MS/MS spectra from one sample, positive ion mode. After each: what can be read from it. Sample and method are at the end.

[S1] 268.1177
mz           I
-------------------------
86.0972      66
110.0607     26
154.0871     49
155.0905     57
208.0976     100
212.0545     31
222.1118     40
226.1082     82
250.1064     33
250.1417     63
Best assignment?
Ion C13H18NO5+, likely [M+H]+ of C13H17NO5; structure open. It comes off at 548 s.
Peak assignments: 86.0972 C5H12N+; 110.0607 C6H8NO+; 154.0871 C8H12NO2+; 208.0976 C11H14NO3+ loss of C2H4O2; 226.1082 C11H16NO4+ loss of C2H2O

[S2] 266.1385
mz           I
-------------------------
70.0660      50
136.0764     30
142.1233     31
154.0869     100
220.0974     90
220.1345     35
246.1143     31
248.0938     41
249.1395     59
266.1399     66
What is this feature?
The ion is C14H20NO4+. It comes off at 549 s.
Peak assignments: 70.0660 C4H8N+; 136.0764 C8H10NO+; 142.1233 C8H16NO+; 154.0869 C8H12NO2+; 220.0974 C12H14NO3+ loss of C2H6O; 220.1345 C13H18NO2+ loss of CH2O2; 266.1399 C14H20NO4+ precursor

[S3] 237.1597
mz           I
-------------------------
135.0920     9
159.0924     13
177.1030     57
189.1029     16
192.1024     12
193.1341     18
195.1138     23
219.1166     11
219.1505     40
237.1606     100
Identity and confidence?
The ion is C13H21N2O2+. It comes off at 552 s.
Peak assignments: 135.0920 C8H11N2+; 159.0924 C10H11N2+ loss of C3H10O2; 177.1030 C10H13N2O+ loss of C3H8O; 189.1029 C11H13N2O+ loss of C2H8O; 192.1024 C11H14NO2+ loss of C2H7N; 193.1341 C11H17N2O+ loss of C2H4O; 195.1138 C10H15N2O2+ loss of C3H6; 219.1505 C13H19N2O+ loss of H2O; 237.1606 C13H21N2O2+ precursor

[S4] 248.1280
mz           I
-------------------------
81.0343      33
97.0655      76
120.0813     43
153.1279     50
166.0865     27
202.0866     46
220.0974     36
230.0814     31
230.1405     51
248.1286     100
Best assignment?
Ion C14H18NO3+, likely [M+H]+ of C14H17NO3; structure open. It comes off at 559 s.
Structure candidates for C14H17NO3 [M+H]+, most likely first: 2-(3-methylbut-2-enoylamino)-3-phenylpropanoic acid, CC(C)=CC(=O)NC(Cc1ccccc1)C(=O)O 16%; 2-(pent-2-enoylamino)-3-phenylpropanoic acid, CCC=CC(=O)NC(Cc1ccccc1)C(=O)O (in silico) 5%; CC=C(C)C(=O)NC(Cc1ccccc1)C(=O)O (in silico) 3%; something else 76%
Peak assignments: 81.0343 C5H5O+; 97.0655 C6H9O+; 120.0813 C8H10N+; 166.0865 C9H12NO2+ loss of C5H6O; 202.0866 C12H12NO2+ loss of C2H6O; 220.0974 C12H14NO3+ loss of C2H4; 248.1286 C14H18NO3+ precursor

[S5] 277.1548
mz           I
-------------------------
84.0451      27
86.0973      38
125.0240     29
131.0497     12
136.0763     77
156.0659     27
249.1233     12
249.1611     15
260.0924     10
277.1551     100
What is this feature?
The ion is C15H21N2O3+. Class: Carboxylic acids and derivatives. It comes off at 563 s.
Peak assignments: 84.0451 C4H6NO+; 86.0973 C5H12N+; 125.0240 C6H5O3+; 131.0497 C9H7O+; 136.0763 C8H10NO+; 156.0659 C7H10NO3+; 249.1611 C14H21N2O2+ loss of CO; 277.1551 C15H21N2O3+ precursor

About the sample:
Source given for the study: cereal vinegar sediment (food)
Acquired on: Q Exactive HF-X
Extract: 80% methanol
Method: positive mode, HSS T3, Q Exactive HF-X
Material: cereal vinegar sediment
Title: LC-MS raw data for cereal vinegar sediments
